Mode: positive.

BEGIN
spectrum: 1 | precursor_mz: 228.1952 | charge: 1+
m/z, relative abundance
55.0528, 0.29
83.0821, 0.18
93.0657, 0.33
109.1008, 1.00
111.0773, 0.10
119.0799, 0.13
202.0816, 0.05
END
Ion formula C13H26NO2+; adduct and structure open. Confidence 0.96. Observed at 27.5 min.
Annotated peaks: 109.1008 C8H13+ (loss of C5H13NO2)

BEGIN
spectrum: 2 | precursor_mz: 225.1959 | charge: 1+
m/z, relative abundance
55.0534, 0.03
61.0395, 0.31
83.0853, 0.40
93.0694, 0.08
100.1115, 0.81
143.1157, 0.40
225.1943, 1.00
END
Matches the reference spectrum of Dicyclohexylurea. Formula C13H24N2O, ion [M+H]+, structure O=C(NC1CCCCC1)NC1CCCCC1. (Organic acids and derivatives > Organic carbonic acids and derivatives). Observed at 17.5 min.
Annotated peaks: 225.1943 C13H25N2O+ (precursor); 100.1115 C6H14N+ (piece *NC1CCCCC1); 83.0853 C6H11+ (piece *C1CCCCC1); 55.0534 C4H7+ (loss of C9H18N2O)

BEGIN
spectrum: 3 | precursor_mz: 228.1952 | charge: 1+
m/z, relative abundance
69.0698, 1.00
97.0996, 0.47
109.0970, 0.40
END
Ion formula C13H26NO2+; adduct and structure open. Confidence 0.98. Observed at 20.5 min.
Annotated peaks: 69.0698 C5H9+ (loss of C8H17NO2)

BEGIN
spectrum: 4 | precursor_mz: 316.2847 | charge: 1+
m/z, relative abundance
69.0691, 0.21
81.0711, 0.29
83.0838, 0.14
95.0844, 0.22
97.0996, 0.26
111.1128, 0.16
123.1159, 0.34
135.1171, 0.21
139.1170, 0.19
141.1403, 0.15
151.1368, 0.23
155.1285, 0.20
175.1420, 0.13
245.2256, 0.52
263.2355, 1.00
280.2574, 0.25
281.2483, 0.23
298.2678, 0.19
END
Ion formula C18H38NO3+; adduct and structure open. Confidence 0.97. Observed at 18.0 min.
Annotated peaks: 263.2355 C18H31O+ (loss of 2 H2O + NH3); 245.2256 C18H29+ (loss of H9NO3); 135.1171 C10H15+ (loss of C8H23NO3); 123.1159 C9H15+ (loss of C9H23NO3); 95.0844 C7H11+; 69.0691 C5H9+

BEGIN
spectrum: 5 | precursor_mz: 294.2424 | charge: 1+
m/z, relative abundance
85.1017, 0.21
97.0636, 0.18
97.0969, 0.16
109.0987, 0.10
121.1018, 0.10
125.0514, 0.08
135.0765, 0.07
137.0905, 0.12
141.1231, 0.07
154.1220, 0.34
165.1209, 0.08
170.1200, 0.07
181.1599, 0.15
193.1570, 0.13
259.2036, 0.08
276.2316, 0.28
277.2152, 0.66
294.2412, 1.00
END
Ion formula C18H32NO2+; adduct and structure open. Confidence 1.00. Observed at 17.9 min.
Annotated peaks: 294.2412 C18H32NO2+ (precursor); 277.2152 C18H29O2+ (loss of NH3); 276.2316 C18H30NO+ (loss of H2O); 259.2036 C18H27O+ (loss of H2O + NH3); 193.1570 C13H21O+ (loss of C5H11NO); 154.1220 C9H16NO+ (loss of C9H16O); 97.0636 C6H9O+ (loss of C12H23NO); 85.1017 C6H13+

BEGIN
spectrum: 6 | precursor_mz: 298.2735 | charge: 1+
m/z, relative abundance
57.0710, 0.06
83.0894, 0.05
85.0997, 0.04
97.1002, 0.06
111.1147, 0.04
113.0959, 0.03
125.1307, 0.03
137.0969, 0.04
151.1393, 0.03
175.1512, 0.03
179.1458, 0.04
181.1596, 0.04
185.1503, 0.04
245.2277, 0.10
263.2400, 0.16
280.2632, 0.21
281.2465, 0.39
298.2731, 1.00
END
Ion formula C18H36NO2+; adduct and structure open. Confidence 0.99. Observed at 17.8 min.
Annotated peaks: 298.2731 C18H36NO2+ (precursor); 281.2465 C18H33O2+ (loss of NH3); 280.2632 C18H34NO+ (loss of H2O); 113.0959 C7H13O+ (loss of C11H23NO); 97.1002 C7H13+

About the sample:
Mass spectrometer: 6530A Q-TOF LC/MS
Preparation in this study: Standards analysed by LC-MS/MS on an Agilent 6530A Q-TOF with collision energies of 10, 20 and 30 eV.
Run type: standard
Study: Schizokinen and its analogues - MS2 - molecular networking
